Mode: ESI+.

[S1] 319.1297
    185.086  6.9
    198.087  15.4
    199.071  4.6 "C8H11N2O4+"
    199.090  5.9
    209.102  5.3
    212.096  11.7
    213.105  19.5
    226.078  47.0
    227.081  12.4
    227.115  11.6
    228.103  6.0 "C14H14NO2+ (C2H5NO3 lost)"
    228.123  5.2
    229.093  7.8
    239.085  5.9
    240.093  22.1
    241.062  15.5 "C13H9N2O3+ (C3H10O2 lost)"
    241.098  100.0 "C14H13N2O2+ (C2H6O3 lost)"
    242.102  20.3
    255.117  20.7
    256.098  40.8 "C15H14NO3+ (CH5NO2 lost)"
    257.090  6.3 "C14H13N2O3+ (C2H6O2 lost)"
    283.109  18.6 "C16H15N2O3+ (2 H2O lost)"
Call: Ion C16H19N2O5+, likely [M+H]+ of C16H18N2O5; structure open. Retention 3.3 min.
Ranked candidates for C16H18N2O5 [M+H]+: C=CC1=C(C)C(O)(C=C2NC(=O)C(CCC(=O)O)=C2C)NC1=O (9%) | C=CC1=C(C)C(=O)NC1(O)C=C1NC(=O)C(CCC(=O)O)=C1C (8%) | C=CC1=C(C)C(=O)NC1=CC1(O)NC(=O)C(CCC(=O)O)=C1C (5%) | not listed (78%)

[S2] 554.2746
    148.006  100.0 "C4H6NO3S+"
    149.016  7.9
    150.007  8.7
    291.210  9.3
    335.233  14.6
    375.239  7.8 "C19H35O7+"
    393.236  16.2
    394.253  10.3
    411.257  18.9
    412.258  6.6
    429.252  33.2
    430.256  6.2
    462.253  6.9
    482.235  26.9
    500.247  21.8
    518.211  9.1
    518.251  26.7
    519.233  6.2
    519.268  9.1
    535.212  8.9
    536.246  12.0
    537.262  11.2
Call: Ion C26H45NNaO8S+, likely [M+Na]+ of C26H45NO8S; structure open. Class: Steroids and steroid derivatives. Retention 3.6 min.

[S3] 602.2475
    109.110  5.8
    147.957  4.6
    148.007  100.0 "C4H6NO3S+"
    150.001  10.1
    339.272  5.2
    361.227  6.4
    361.249  8.8
    466.273  4.8
    484.265  5.9
    486.168  8.3
    486.264  62.2
    487.212  6.5
    487.262  21.9
    488.270  4.9
    502.203  5.4
    502.234  8.3
    502.284  5.8
    503.238  4.3
    504.273  6.5 "C26H43NNaO5S+ (H2O4S lost)"
    520.189  11.7
    520.249  4.4
    570.230  4.4
Call: taurodeoxycholic acid 3-sulfate, CC(CCC(=O)NCCS(=O)(=O)O)C1CCC2C3CCC4CC(OS(=O)(=O)O)CCC4(C)C3CC(O)C12C or a close isomer (C26H45NO9S2, [M+Na]+). Class: Steroids and steroid derivatives. Retention 4.1 min.
Ranked candidates for C26H45NO9S2 [M+Na]+: taurodeoxycholic acid 3-sulfate, CC(CCC(=O)NCCS(=O)(=O)O)C1CCC2C3CCC4CC(OS(=O)(=O)O)CCC4(C)C3CC(O)C12C (33%) | Taurochenodeoxycholic acid 3-sulfate, CC(CCC(=O)NCCS(=O)(=O)O)C1CCC2C3C(O)CC4CC(OS(=O)(=O)O)CCC4(C)C3CCC12C (8%) | Taurochenodeoxycholic acid 7-sulfate, CC(CCC(=O)NCCS(=O)(=O)O)C1CCC2C3C(OS(=O)(=O)O)CC4CC(O)CCC4(C)C3CCC12C (5%) | not listed (54%)

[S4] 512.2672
    126.027  61.7
    183.118  16.2
    197.135  22.9 "C12H21S+"
    199.149  20.1
    208.066  67.2
    209.134  20.4 "C13H21S+"
    213.168  11.7 "C13H25S+"
    225.130  32.5 "C13H21OS+"
    227.146  39.6 "C13H23OS+"
    253.160  16.8
    293.226  12.5 "C22H29+"
    307.245  21.4
    317.225  17.9 "C24H29+"
    333.222  23.9
    335.237  100.0
    336.242  24.3
    351.230  26.1 "C24H31O2+"
    353.245  47.6 "C24H33O2+"
    369.241  16.8 "C24H33O3+"
    460.250  40.2
    478.261  50.8
    479.269  14.6
Call: The ion is C26H42NO7S+. Class: Steroids and steroid derivatives. Retention 4.1 min.

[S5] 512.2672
    126.027  79.4
    145.105  14.3 "C8H17S+"
    157.106  16.5
    161.137  17.0
    175.117  41.8 "C9H19OS+"
    185.135  18.0 "C11H21S+"
    191.110  15.1 "C9H19O2S+"
    199.151  28.4 "C12H23S+"
    208.066  63.1
    209.135  47.9 "C13H21S+"
    211.151  15.9 "C13H23S+"
    213.166  26.8 "C13H25S+"
    227.147  42.1 "C13H23OS+"
    241.161  14.7 "C14H25OS+"
    319.242  34.7
    323.237  14.9
    333.216  44.5
    337.254  100.0
    351.228  55.6 "C24H31O2+"
    352.234  14.9
    369.243  35.1
    462.265  88.1
Call: The ion is C26H42NO7S+. Class: Steroids and steroid derivatives. Retention 4.4 min.

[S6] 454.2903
    98.991  4.5
    155.014  3.6
    164.987  3.4
    173.023  4.5
    198.059  2.7
    239.242  3.0
    282.288  15.6
    312.051  6.8
    313.213  6.2 "C14H34O5P+"
    313.274  100.0 "C19H37O3+"
    314.275  21.1
    315.282  7.6
    351.116  3.2
Call: lysophosphatidylethanolamine; LPE 16:0; C21H44NO7P; [M+H]+. Retention 5.8 min.

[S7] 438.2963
    123.118  5.9
    137.140  5.7
    155.011  6.7 "C3H8O5P+"
    266.283  100.0 "C18H36N+"
    267.290  15.6
    284.291  33.4
    285.295  7.4
    340.126  5.7
    377.024  5.0
    378.265  5.7
    420.283  6.3 "C21H43NO5P+ (H2O lost)"
Call: Ion C21H45NO6P+, likely [M+H]+ of C21H44NO6P; structure open. Class: Glycerophospholipids. Retention 6.0 min.

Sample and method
Source given for the study: animalia
MS platform: maXis
Preparation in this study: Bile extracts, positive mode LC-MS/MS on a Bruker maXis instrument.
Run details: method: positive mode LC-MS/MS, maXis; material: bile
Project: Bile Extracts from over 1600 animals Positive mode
Tags: Bile Acids, Animals, Bile Salts
Accession: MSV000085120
